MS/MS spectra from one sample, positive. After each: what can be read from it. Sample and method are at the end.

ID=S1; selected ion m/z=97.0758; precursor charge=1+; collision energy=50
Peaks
(97.0760 100) C5H9N2+ precursor
(56.0495 9) C3H6N+ (C2H3N lost)
(46.0423 4)
-> Ion formula C5H9N2+; adduct and structure open. Confidence 0.98. Retention 2.1 min.

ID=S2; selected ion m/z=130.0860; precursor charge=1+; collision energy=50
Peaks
(70.0651 100) C4H8N+ (C2H4O2 lost)
(57.0698 28) C4H9+ (C2H3NO2 lost)
(130.0859 25) C6H12NO2+ precursor
(74.0962 13) C4H12N+ (C2O2 lost)
(41.0385 5) C3H5+ (C3H7NO2 lost)
(84.0807 4) C5H10N+ (CH2O2 lost)
(58.9754 3)
(61.0318 3)
-> Ion C6H12NO2+, likely [M+H]+ of C6H11NO2; structure open. Confidence 0.98. Retention 2.1 min.
Chance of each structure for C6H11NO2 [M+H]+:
0.05 O=C(O)CC1CCCN1
0.05 Methyl D-prolinate, COC(=O)C1CCCN1
0.90 none of these

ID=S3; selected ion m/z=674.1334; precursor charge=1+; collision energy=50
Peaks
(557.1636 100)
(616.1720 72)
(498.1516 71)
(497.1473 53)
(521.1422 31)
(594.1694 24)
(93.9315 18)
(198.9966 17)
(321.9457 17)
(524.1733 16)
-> Not annotated. Retention 2.2 min.

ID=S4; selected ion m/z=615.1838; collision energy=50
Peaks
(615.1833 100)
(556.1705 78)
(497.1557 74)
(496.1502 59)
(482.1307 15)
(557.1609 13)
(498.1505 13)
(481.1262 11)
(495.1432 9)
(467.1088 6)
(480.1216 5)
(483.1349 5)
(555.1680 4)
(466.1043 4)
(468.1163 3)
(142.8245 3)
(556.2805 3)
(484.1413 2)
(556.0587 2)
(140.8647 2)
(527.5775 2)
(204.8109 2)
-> No confident match or formula. Retention 2.2 min.

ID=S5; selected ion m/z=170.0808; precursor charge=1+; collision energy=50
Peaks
(152.0705 100) C8H10NO2+ (H2O lost)
(134.0600 63) C8H8NO+ (2 H2O lost)
(170.0810 21) C8H12NO3+ precursor
(124.0754 7) C7H10NO+ (CH2O2 lost)
-> [M+H]+ of C8H11NO3: pyridoxine, Cc1ncc(CO)c(CO)c1O. Confidence 0.90. Retention 2.2 min.
Chance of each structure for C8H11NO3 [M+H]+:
0.90 pyridoxine, Cc1ncc(CO)c(CO)c1O
0.10 none of these

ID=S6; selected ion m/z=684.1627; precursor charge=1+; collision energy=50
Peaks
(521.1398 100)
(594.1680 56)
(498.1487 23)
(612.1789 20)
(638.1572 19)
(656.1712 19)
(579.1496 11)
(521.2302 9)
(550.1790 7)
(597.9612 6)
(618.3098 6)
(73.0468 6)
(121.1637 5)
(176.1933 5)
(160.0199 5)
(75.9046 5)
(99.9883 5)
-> Not annotated. Retention 2.2 min.

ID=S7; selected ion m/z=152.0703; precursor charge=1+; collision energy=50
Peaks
(134.0599 100) C8H8NO+ (H2O lost)
(152.0704 27) C8H10NO2+ precursor
(124.0759 9) C7H10NO+ (CO lost)
(79.0545 8) C6H7+ (C2H3NO2 lost)
(106.0650 5) C7H8N+ (CH2O2 lost)
(149.1068 4)
-> Ion formula C8H10NO2+; adduct and structure open. Confidence 1.00. Retention 2.3 min.

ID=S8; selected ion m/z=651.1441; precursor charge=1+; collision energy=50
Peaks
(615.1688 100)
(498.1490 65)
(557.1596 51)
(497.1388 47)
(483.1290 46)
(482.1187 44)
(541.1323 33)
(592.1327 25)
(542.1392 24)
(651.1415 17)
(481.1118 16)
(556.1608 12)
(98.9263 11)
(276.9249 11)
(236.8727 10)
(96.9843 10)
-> Unassigned. Retention 2.3 min.

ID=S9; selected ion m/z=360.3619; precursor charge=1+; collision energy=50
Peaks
(91.0540 100) C7H7+
(360.3614 51) C25H46N+ precursor
(58.0652 38) C3H8N+
(244.2900 26)
(169.9415 21)
(200.9308 20)
-> Ion formula C25H46N+; adduct and structure open. Confidence 0.99. Retention 2.4 min.

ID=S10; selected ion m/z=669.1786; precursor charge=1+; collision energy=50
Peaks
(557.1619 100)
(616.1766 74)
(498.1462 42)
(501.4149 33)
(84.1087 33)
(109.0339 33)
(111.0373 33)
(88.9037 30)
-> No annotation. Retention 2.4 min.

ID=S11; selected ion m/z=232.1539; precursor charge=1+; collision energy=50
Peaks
(85.0283 100) C4H5O2+
(232.1543 11) C11H22NO4+ precursor
(173.0805 7) C8H13O4+ (C3H9N lost)
(60.0809 5) C3H10N+
-> Ion formula C11H22NO4+; adduct and structure open. Confidence 1.00. Retention 2.4 min.

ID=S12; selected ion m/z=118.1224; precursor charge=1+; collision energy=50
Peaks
(118.1225 100) C6H16NO+ precursor
(100.1119 32) C6H14N+ (H2O lost)
(72.0807 20) C4H10N+ (C2H6O lost)
(44.0494 11) C2H6N+ (C4H10O lost)
(74.0963 6) C4H12N+ (C2H4O lost)
(45.0334 4) C2H5O+ (C4H11N lost)
(58.0651 1)
(59.0728 1)
(42.0337 1)
(46.0650 1)
(86.0347 1)
(90.0914 1)
-> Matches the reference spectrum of N,N-Diethylethanolamine. Formula C6H15NO, ion [M+H]+, structure CCN(CC)CCO. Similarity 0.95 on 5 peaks. Retention 2.6 min.

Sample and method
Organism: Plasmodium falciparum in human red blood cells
Instrument: Thermo Orbitrap Exploris 240
Dose: 41 µM
Time: 12 h
Strain: PfD7-GFP
Health: infected
Material: red blood cells
Run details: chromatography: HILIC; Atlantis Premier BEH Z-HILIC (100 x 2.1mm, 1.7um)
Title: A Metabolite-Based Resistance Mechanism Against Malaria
